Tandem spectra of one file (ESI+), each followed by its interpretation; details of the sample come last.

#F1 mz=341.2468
over 33%: m/z 341.2473 [C23H33O2+ precursor]
8 to 33%: m/z 81.0705 [C6H9+] / 95.0859 [C7H11+] / 105.0704 [C8H9+] / 107.0857 [C8H11+] / 109.1012 [C8H13+] / 119.0858 [C9H11+] / 121.1011 [C9H13+] / 131.0856 [C10H11+] / 133.1012 [C10H13+] / 135.1168 [C10H15+] / 145.1006 [C11H13+] / 147.1167 [C11H15+] / 159.1168 [C12H15+] / 161.1322 [C12H17+] / 173.1325 [C13H17+] / 185.1321 [C14H17+] / 199.1475 [C15H19+] / 213.1636 [C16H21+] / 281.2263 [C21H29+ (C2H4O2 lost)] / 323.2364 [C23H31O+ (H2O lost)]
up to 8%: m/z 67.0548 [C5H7+] / 79.0548 [C6H7+] / 93.0704 [C7H9+] / 123.1171 [C9H15+] / 157.1011 [C12H13+] / 161.0961 [C11H13O+] / 171.1161 [C13H15+] / 175.1479 [C13H19+] / 179.1070 [C11H15O2+] / 187.1477 [C14H19+] / 247.1696 [C16H23O2+ (C7H10 lost)] / 254.2020 / 259.1695 [C17H23O2+ (C6H10 lost)] / 279.2105 [C21H27+ (C2H6O2 lost)] / 305.2252
Result: Composition C23H33O2+; not identified further. Likely class: Steroids and steroid derivatives. (p = 1.00). Observed at 246 s.

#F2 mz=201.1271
over 33%: m/z 145.1008 [C11H13+ (C3H4O lost)] / 159.1165 [C12H15+ (C2H2O lost)] / 201.1272 [C14H17O+ precursor]
8 to 33%: m/z 56.9657 / 81.0707 [C6H9+] / 93.0705 [C7H9+] / 95.0858 [C7H11+] / 105.0699 [C8H9+ (C6H8O lost)] / 107.0856 [C8H11+ (C6H6O lost)] / 117.0699 [C9H9+ (C5H8O lost)] / 119.0854 [C9H11+ (C5H6O lost)] / 131.0856 [C10H11+ (C4H6O lost)] / 143.0859 [C11H11+ (C3H6O lost)] / 155.0857 [C12H11+ (C2H6O lost)] / 157.1011 [C12H13+ (C2H4O lost)] / 158.1048 / 159.0805 [C11H11O+ (C3H6 lost)] / 173.0961 [C12H13O+ (C2H4 lost)] / 173.1325 [C13H17+ (CO lost)] / 183.1166 [C14H15+ (H2O lost)] / 188.0776
up to 8%: m/z 64.9333
Result: Composition C14H17O+; not identified further. (p = 0.99). Observed at 241 s.

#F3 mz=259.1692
over 33%: m/z 213.1634 [C16H21+ (CH2O2 lost)] / 259.1690 [C17H23O2+ precursor]
8 to 33%: m/z 81.0704 [C6H9+] / 95.0859 [C7H11+] / 105.0704 [C8H9+] / 107.0856 [C8H11+] / 109.1012 [C8H13+] / 119.0858 [C9H11+] / 131.0852 [C10H11+] / 133.1015 [C10H13+] / 145.1012 [C11H13+] / 147.1170 [C11H15+] / 157.1006 [C12H13+] / 159.1166 [C12H15+] / 171.1164 [C13H15+ (C4H8O2 lost)] / 172.1196 / 185.1321 [C14H17+ (C3H6O2 lost)] / 199.1479 [C15H19+ (C2H4O2 lost)] / 213.1277 [C15H17O+ (C2H6O lost)] / 241.1594 [C17H21O+ (H2O lost)] / 241.1948
up to 8%: m/z 56.9653 / 69.0706 [C5H9+] / 69.9073 / 73.1079 / 91.0547 [C7H7+] / 151.0739 / 183.8426 / 193.1215 / 223.1471 / 230.1981
Result: Composition C17H23O2+; not identified further. (p = 1.00). Observed at 253 s.

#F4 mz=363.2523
over 33%: m/z 253.1949 / 327.2315 [C22H31O2+ (2 H2O lost)]
8 to 33%: m/z 81.0705 [C6H9+] / 105.0703 [C8H9+] / 107.0858 [C8H11+] / 119.0856 [C9H11+] / 121.1013 [C9H13+] / 133.1010 [C10H13+] / 135.1169 [C10H15+] / 145.1010 [C11H13+] / 147.1167 [C11H15+] / 159.1167 [C12H15+] / 161.1325 [C12H17+] / 173.1320 [C13H17+] / 185.1317 / 254.1997 / 271.2054 / 281.2260 / 299.2369 [C21H31O+ (CH2O2 + H2O lost)] / 309.2216 [C22H29O+ (3 H2O lost)] / 328.2347 / 345.2046 / 345.2428 [C22H33O3+ (H2O lost)]
up to 8%: m/z 93.0703 [C7H9+] / 95.0860 [C7H11+] / 109.1015 [C8H13+] / 131.0855 [C10H11+] / 149.1325 [C11H17+] / 157.1013 [C12H13+] / 171.1169 [C13H15+] / 175.1479 [C13H19+] / 187.1480 [C14H19+] / 199.1479 [C15H19+] / 225.1642 / 245.1541 [C16H21O2+] / 251.1793
Result: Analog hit: aphidicolin | CC1(CO)C(O)CCC2(C)C1CCC1CC3CC12CCC3(O)CO | [M+H-H2O]+ | delta +42.0106 | +C2H2O. That gives C22H35O4+. The link is tentative. Observed at 242 s.

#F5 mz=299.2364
over 33%: m/z 281.2260 [C21H29+ (H2O lost)] / 299.2365 [C21H31O+ precursor]
8 to 33%: m/z 81.0704 [C6H9+] / 93.0703 [C7H9+] / 95.0859 [C7H11+] / 107.0858 [C8H11+] / 109.1013 [C8H13+] / 121.1013 [C9H13+] / 123.1170 [C9H15+] / 133.1011 [C10H13+] / 135.1167 [C10H15+] / 145.1011 [C11H13+] / 147.1167 [C11H15+] / 159.1167 [C12H15+] / 161.1324 [C12H17+] / 171.1165 [C13H15+] / 173.1322 [C13H17+] / 185.1322 [C14H17+] / 201.1635 [C15H21+ (C6H10O lost)] / 211.1479 [C16H19+ (C5H12O lost)] / 241.1949 [C18H25+ (C3H6O lost)] / 253.1942 / 271.2415 [C20H31+ (CO lost)]
up to 8%: m/z 67.0550 [C5H7+] / 105.0702 [C8H9+] / 119.0855 [C9H11+] / 131.0856 [C10H11+] / 149.1324 [C11H17+] / 157.1010 [C12H13+] / 175.1479 [C13H19+] / 187.1480 [C14H19+] / 197.1323 [C15H17+] / 199.1477 [C15H19+] / 225.1633 [C17H21+ (C4H10O lost)] / 239.1793 [C18H23+ (C3H8O lost)] / 282.2295
Result: Composition C21H31O+; not identified further. (p = 1.00). Observed at 241 s.

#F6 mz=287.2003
over 33%: m/z 213.1634 [C16H21+ (C3H6O2 lost)] / 287.2000 [C19H27O2+ precursor]
8 to 33%: m/z 81.0705 [C6H9+] / 93.0703 [C7H9+] / 95.0859 [C7H11+] / 105.0700 [C8H9+] / 107.0857 [C8H11+] / 109.1015 [C8H13+] / 119.0857 [C9H11+] / 121.1016 [C9H13+] / 131.0853 [C10H11+] / 133.1011 [C10H13+] / 143.0854 [C11H11+] / 145.1011 [C11H13+] / 147.1167 [C11H15+] / 149.1326 [C11H17+] / 157.1007 [C12H13+] / 159.1165 [C12H15+] / 171.1170 [C13H15+] / 173.1324 [C13H17+] / 185.1327 [C14H17+] / 199.1480 [C15H19+ (C4H8O2 lost)] / 241.1947 [C18H25+ (CH2O2 lost)] / 269.1143 / 269.1901 [C19H25O+ (H2O lost)]
up to 8%: m/z 117.0696 [C9H9+] / 123.1166 [C9H15+] / 135.1168 [C10H15+] / 139.0751 [C8H11O2+] / 161.1323 [C12H17+] / 163.0755 [C10H11O2+] / 191.1066 [C12H15O2+ (C7H12 lost)] / 211.1479 [C16H19+ (C3H8O2 lost)] / 214.1697 / 231.1369 / 251.1786
Result: Composition C19H27O2+; not identified further. (p = 0.99). Observed at 253 s.

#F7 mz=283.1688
over 33%: m/z 237.1636 [C18H21+ (CH2O2 lost)] / 283.1690 [C19H23O2+ precursor]
8 to 33%: m/z 95.0859 [C7H11+] / 131.0855 [C10H11+] / 143.0855 [C11H11+] / 181.1011 [C14H13+] / 189.0909 [C12H13O2+ (C7H10 lost)] / 195.1166 [C15H15+ (C4H8O2 lost)] / 227.1064 [C15H15O2+ (C4H8 lost)]
up to 8%: m/z 69.0704 [C5H9+] / 81.0705 [C6H9+] / 83.0860 / 107.0857 [C8H11+] / 117.0700 [C9H9+] / 119.0858 [C9H11+] / 133.1012 [C10H13+] / 145.1012 [C11H13+] / 147.1166 [C11H15+] / 155.0853 [C12H11+] / 157.1011 [C12H13+] / 163.0755 [C10H11O2+] / 167.0848 [C13H11+] / 169.1010 [C13H13+] / 183.1167 [C14H15+] / 197.1322 [C15H17+ (C4H6O2 lost)] / 201.0907 [C13H13O2+ (C6H10 lost)] / 203.1064 [C13H15O2+ (C6H8 lost)] / 209.1325 [C16H17+ (C3H6O2 lost)] / 210.1401 [C16H18+•] / 213.0907 [C14H13O2+ (C5H10 lost)] / 215.1068 [C14H15O2+ (C5H8 lost)] / 222.1403 / 238.1671 / 241.1225 [C16H17O2+ (C3H6 lost)] / 254.1306 / 268.1454
Result: Composition C19H23O2+; not identified further. (p = 0.90). Observed at 239 s.

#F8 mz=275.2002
over 33%: m/z 95.0859 [C7H11+] / 107.0859 [C8H11+] / 121.1013 [C9H13+] / 173.1322 [C13H17+] / 229.1951 [C17H25+ (CH2O2 lost)] / 275.2005 [C18H27O2+ precursor]
8 to 33%: m/z 81.0704 [C6H9+] / 93.0704 [C7H9+] / 97.1015 [C7H13+] / 105.0701 [C8H9+] / 107.0495 [C7H7O+] / 109.1015 [C8H13+] / 119.0856 [C9H11+] / 133.1010 [C10H13+] / 135.1166 [C10H15+] / 139.1114 [C9H15O+] / 145.1013 [C11H13+] / 147.1171 [C11H15+] / 159.1167 [C12H15+] / 167.1067 [C10H15O2+] / 229.1586 [C16H21O+ (C2H6O lost)] / 230.1984 / 257.1898 [C18H25O+ (H2O lost)]
up to 8%: m/z 67.0549 [C5H7+] / 147.0802 [C10H11O+] / 149.1324 [C11H17+] / 150.0915 / 161.0963 [C11H13O+] / 161.1326 [C12H17+] / 171.1167 [C13H15+] / 179.1071 [C11H15O2+ (C7H12 lost)] / 187.1478 [C14H19+ (C4H8O2 lost)] / 201.1634 [C15H21+ (C3H6O2 lost)] / 219.1384 [C14H19O2+ (C4H8 lost)] / 228.1461 / 239.1794 [C18H23+ (2 H2O lost)]
Result: Composition C18H27O2+; not identified further. (p = 1.00). Observed at 253 s.

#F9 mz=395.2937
over 33%: m/z 95.0860 [C7H11+] / 133.1013 [C10H13+] / 145.1010 [C11H13+] / 211.1476 [C16H19+] / 288.1208 / 377.2382 / 395.2958 [C27H39O2+ precursor]
8 to 33%: m/z 69.0708 [C5H9+] / 81.0705 [C6H9+] / 83.0860 [C6H11+] / 93.0704 [C7H9+] / 105.0701 [C8H9+] / 107.0857 [C8H11+] / 109.1014 [C8H13+] / 119.0856 [C9H11+] / 129.0697 [C10H9+] / 131.0856 [C10H11+] / 135.1167 [C10H15+] / 147.1169 [C11H15+] / 159.1171 [C12H15+] / 161.1325 [C12H17+] / 169.1016 [C13H13+] / 171.1170 [C13H15+] / 183.1175 [C14H15+] / 185.1321 [C14H17+] / 195.1172 [C15H15+] / 197.1319 [C15H17+] / 209.1323 [C16H17+] / 225.1631 [C17H21+] / 251.1796 [C19H23+] / 253.1946 [C19H25+] / 283.1689 [C19H23O2+] / 313.2169 [C21H29O2+ (C6H10 lost)] / 352.2460 / 377.2853 [C27H37O+ (H2O lost)] / 378.2249
Result: Composition C27H39O2+; not identified further. Likely class: Steroids and steroid derivatives. (p = 1.00). Observed at 251 s.

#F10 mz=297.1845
over 33%: m/z 131.0856 [C10H11+] / 145.1010 [C11H13+] / 251.1796 [C19H23+ (CH2O2 lost)] / 297.1846 [C20H25O2+ precursor]
8 to 33%: m/z 81.0705 [C6H9+] / 95.0859 [C7H11+] / 105.0701 [C8H9+] / 107.0857 [C8H11+] / 119.0857 [C9H11+] / 133.1011 [C10H13+] / 143.0855 [C11H11+] / 149.0598 [C9H9O2+] / 157.1008 [C12H13+] / 159.1169 [C12H15+] / 171.1164 [C13H15+] / 183.1172 [C14H15+] / 195.1168 [C15H15+] / 209.1319 [C16H17+ (C4H8O2 lost)] / 211.1476 [C16H19+ (C4H6O2 lost)] / 223.1487 [C17H19+ (C3H6O2 lost)] / 237.1631 / 239.1792 [C18H23+ (C2H2O2 lost)] / 269.1534 [C18H21O2+ (C2H4 lost)] / 279.2103
up to 8%: m/z 93.0701 [C7H9+] / 109.1015 [C8H13+] / 121.1012 [C9H13+] / 147.1167 [C11H15+] / 169.1014 [C13H13+] / 173.1329 [C13H17+] / 181.1009 [C14H13+] / 197.1324 [C15H17+] / 236.1557 [C18H20+•] / 269.2263 / 279.1743 [C20H23O+ (H2O lost)] / 282.1602
Result: Composition C20H25O2+; not identified further. (p = 1.00). Observed at 241 s.

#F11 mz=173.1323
over 33%: m/z 173.1324 [C13H17+ precursor]
8 to 33%: m/z 117.0701 [C9H9+ (C4H8 lost)] / 131.0856 [C10H11+ (C3H6 lost)] / 145.1010 [C11H13+ (C2H4 lost)] / 150.0139 / 158.1091 [C12H14+•]
up to 8%: m/z 63.0578 / 67.0549 [C5H7+] / 79.9329 / 81.0705 [C6H9+ (C7H8 lost)] / 81.9570 / 91.0545 [C7H7+ (C6H10 lost)] / 93.0703 [C7H9+ (C6H8 lost)] / 105.0702 [C8H9+ (C5H8 lost)] / 109.1011 [C8H13+ (C5H4 lost)] / 115.0549 [C9H7+ (C4H10 lost)] / 119.0857 [C9H11+ (C4H6 lost)] / 122.0193 / 129.0701 [C10H9+ (C3H8 lost)] / 132.0885 / 144.0919 / 155.0849 / 171.1161
Result: Composition C13H17+; not identified further. (p = 1.00). Observed at 243 s.
Structure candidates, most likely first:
  4,6,7-trimethyl-1,2,3,4-tetrahydronaphthalen-1-ol, Cc1cc2c(cc1C)C(O)CCC2C as [M+H-H2O]+, p=5%
  2,2,4,7-tetramethyl-1,3-dihydroinden-1-ol, Cc1ccc(C)c2c1CC(C)(C)C2O as [M+H-H2O]+, p=4%
  1,1,6-Trimethyl-1,2-dihydronaphthalene, Cc1ccc2c(c1)C=CCC2(C)C as [M+H]+, p=3%
  none of these, p=88%

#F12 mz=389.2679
over 33%: m/z 95.0859 [C7H11+] / 159.1170 [C12H15+] / 335.2363 [C24H31O+ (3 H2O lost)] / 353.2468 [C24H33O2+ (2 H2O lost)] / 371.2577 [C24H35O3+ (H2O lost)] / 389.2722 [C24H37O4+ precursor]
8 to 33%: m/z 81.0704 [C6H9+] / 93.0704 [C7H9+] / 99.0445 [C5H7O2+] / 101.0604 [C5H9O2+] / 105.0702 [C8H9+] / 107.0856 [C8H11+] / 109.1016 [C8H13+] / 119.0858 [C9H11+] / 121.1010 [C9H13+] / 131.0854 [C10H11+] / 133.1013 [C10H13+] / 145.1011 [C11H13+] / 147.1169 [C11H15+] / 157.1013 [C12H13+] / 161.1318 [C12H17+] / 171.1168 [C13H15+] / 173.1321 [C13H17+] / 175.1114 [C12H15O+] / 185.1326 [C14H17+] / 193.1225 [C12H17O2+] / 197.1321 [C15H17+] / 199.1478 [C15H19+] / 211.1478 [C16H19+] / 213.1628 / 225.1640 [C17H21+] / 247.1695 [C16H23O2+] / 307.2426 [C23H31+ (CH6O4 lost)] / 317.2263 [C24H29+ (H8O4 lost)] / 354.2508 / 371.1871
Result: Composition C24H37O4+; not identified further. Likely class: Steroids and steroid derivatives. (p = 1.00). Observed at 246 s.

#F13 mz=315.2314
over 33%: m/z 147.1166 [C11H15+] / 161.1324 [C12H17+] / 241.1947 [C18H25+ (C3H6O2 lost)] / 269.1899 [C19H25O+ (C2H6O lost)] / 315.2319 [C21H31O2+ precursor]
8 to 33%: m/z 81.0705 [C6H9+] / 93.0702 [C7H9+] / 95.0860 [C7H11+] / 105.0700 [C8H9+] / 107.0858 [C8H11+] / 109.1015 [C8H13+] / 119.0856 [C9H11+] / 121.1013 [C9H13+] / 131.0855 [C10H11+] / 133.1011 [C10H13+] / 135.1168 [C10H15+] / 145.1012 [C11H13+] / 147.0804 [C10H11O+] / 149.0959 [C10H13O+] / 149.1323 [C11H17+] / 159.1170 [C12H15+] / 161.0959 [C11H13O+] / 167.1065 [C10H15O2+] / 175.1122 [C12H15O+] / 185.1325 [C14H17+] / 187.1116 [C13H15O+] / 195.1166 / 227.1433 [C16H19O+ (C5H12O lost)] / 242.1971 / 251.1796 [C19H23+ (C2H8O2 lost)] / 297.1837 / 297.2209 [C21H29O+ (H2O lost)]
up to 8%: m/z 163.1117 [C11H15O+] / 211.1479 [C16H19+] / 223.1480 / 279.2100
Result: Composition C21H31O2+; not identified further. (p = 1.00). Observed at 242 s.

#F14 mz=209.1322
over 33%: m/z 167.0854 [C13H11+ (C3H6 lost)] / 209.1323 [C16H17+ precursor]
8 to 33%: m/z 180.0929 [C14H12+•] / 181.1009 [C14H13+ (C2H4 lost)] / 194.1087 [C15H14+•]
up to 8%: m/z 56.9656 / 57.0706 / 67.0550 / 81.0704 / 93.0338 / 93.0701 / 95.0494 / 95.0859 / 107.0857 / 117.0703 / 121.0647 / 131.0854 / 135.0799 / 135.1166 / 141.0697 [C11H9+ (C5H8 lost)] / 145.1013 / 149.0596 / 149.0961 / 149.1322 / 153.0699 [C12H9+ (C4H8 lost)] / 155.0852 / 163.1121 / 165.0699 [C13H9+ (C3H8 lost)] / 166.0774 / 168.0888 / 177.0537 / 179.0852 [C14H11+ (C2H6 lost)] / 186.0788 / 193.1005 / 195.1134 / 207.1175
Result: Composition C16H17+; not identified further. (p = 0.99). Observed at 245 s.

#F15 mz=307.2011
over 33%: m/z 122.0965 [C8H12N+] / 182.1175 [C10H16NO2+]
8 to 33%: m/z 164.1069 [C10H14NO+] / 247.1803 [C15H23N2O+ (C2H4O2 lost)]
up to 8%: m/z 55.0550 / 83.0861 [C6H11+] / 123.0994 / 126.0914 [C7H12NO+] / 183.1209 / 248.1839 / 289.1905 / 307.2014 [C17H27N2O3+ precursor]
Result: Ion formula probably C17H27N2O3+. (p = 0.51). Observed at 246 s.

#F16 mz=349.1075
over 33%: m/z 349.1076 [C16H22NaO5S+ precursor]
8 to 33%: m/z 269.1145 [C15H18NaO3+ (CH4O2S lost)]
up to 8%: m/z 81.0706 [C6H9+] / 93.0703 [C7H9+] / 95.0861 [C7H11+] / 99.0443 [C5H7O2+] / 105.0700 [C8H9+] / 107.0855 [C8H11+] / 109.1014 [C8H13+] / 119.0855 [C9H11+] / 121.0647 [C8H9O+] / 121.1013 [C9H13+] / 131.0855 [C10H11+] / 133.1009 [C10H13+] / 145.1008 [C11H13+] / 147.1165 [C11H15+] / 157.1013 [C12H13+] / 159.1166 [C12H15+] / 161.1324 [C12H17+] / 169.1006 [C13H13+] / 171.1170 [C13H15+] / 173.1323 [C13H17+] / 177.0908 [C11H13O2+] / 183.1168 [C14H15+] / 187.1113 [C13H15O+] / 197.1322 [C15H17+] / 229.1224 [C15H17O2+] / 247.1322 [C15H19O3+] / 267.1732 / 270.1182 / 285.1849 / 295.2061 / 303.1946 / 313.2156 / 317.1308 / 331.1902
Result: Ion C16H22NaO5S+, likely [M+Na]+ of C16H22O5S; structure open. (p = 0.92). Observed at 247 s.

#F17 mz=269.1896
over 33%: m/z 269.1896 [C19H25O+ precursor]
8 to 33%: m/z 175.1116 [C12H15O+ (C7H10 lost)] / 195.1168 [C15H15+ (C4H10O lost)] / 251.1793 [C19H23+ (H2O lost)]
up to 8%: m/z 55.0549 [C4H7+] / 69.0707 [C5H9+] / 81.0704 [C6H9+] / 83.0859 [C6H11+] / 95.0860 [C7H11+] / 129.0700 [C10H9+] / 131.0856 [C10H11+] / 133.1010 [C10H13+] / 143.0853 [C11H11+] / 145.1014 [C11H13+] / 155.0858 [C12H11+] / 157.1010 [C12H13+] / 159.1166 [C12H15+] / 167.0860 [C13H11+] / 169.1010 [C13H13+] / 171.1169 [C13H15+ (C6H10O lost)] / 181.1011 [C14H13+ (C5H12O lost)] / 183.1165 [C14H15+ (C5H10O lost)] / 187.1119 [C13H15O+ (C6H10 lost)] / 189.1273 [C13H17O+ (C6H8 lost)] / 199.1114 [C14H15O+ (C5H10 lost)] / 209.1322 [C16H17+ (C3H8O lost)] / 210.1380 / 211.1478 [C16H19+ (C3H6O lost)] / 212.1150 / 213.1275 [C15H17O+ (C4H8 lost)] / 222.1401 / 223.1479 [C17H19+ (C2H6O lost)] / 227.1427 [C16H19O+ (C3H6 lost)] / 236.1565 / 238.1716 / 252.1817
Result: Composition C19H25O+; not identified further. (p = 1.00). Observed at 240 s.

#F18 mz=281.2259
over 33%: m/z 281.2261 [C21H29+ precursor]
8 to 33%: m/z 159.1167 [C12H15+] / 171.1167 [C13H15+] / 185.1324 [C14H17+ (C7H12 lost)] / 199.1480 [C15H19+ (C6H10 lost)] / 211.1477 [C16H19+ (C5H10 lost)] / 225.1638 [C17H21+ (C4H8 lost)]
up to 8%: m/z 67.0548 [C5H7+] / 69.0704 [C5H9+] / 81.0704 [C6H9+] / 83.0862 [C6H11+] / 93.0703 [C7H9+] / 95.0859 [C7H11+] / 105.0704 [C8H9+] / 107.0858 [C8H11+] / 109.1012 [C8H13+] / 119.0856 [C9H11+] / 121.1013 [C9H13+] / 123.1170 [C9H15+] / 131.0857 [C10H11+] / 133.0651 / 133.1011 [C10H13+] / 135.1168 [C10H15+] / 143.0856 [C11H11+] / 145.1011 [C11H13+] / 147.1168 [C11H15+] / 157.1008 [C12H13+] / 161.1325 [C12H17+] / 169.1007 [C13H13+] / 173.1329 [C13H17+] / 183.1166 [C14H15+ (C7H14 lost)] / 187.1476 [C14H19+ (C7H10 lost)] / 197.1326 [C15H17+ (C6H12 lost)] / 213.1633 [C16H21+ (C5H8 lost)] / 239.1797 [C18H23+ (C3H6 lost)] / 263.1459
Result: Composition C21H29+; not identified further. (p = 1.00). Observed at 242 s.

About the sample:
Organism or sample type: Rattus norvegicus
Acquired on: Q Exactive
Sample: time: time point 2; material: feces; method: C18 reverse phase, positive mode, Q Exactive; latitude and longitude as deposited: 42.06 N, 87.67 W; extract: methanol-water methanol-water (1:1); strain: Sprague Dawley; treatment: prebiotic diet (GOS and polydextrose)
Dataset: ONR Primary - Stool and Plasma
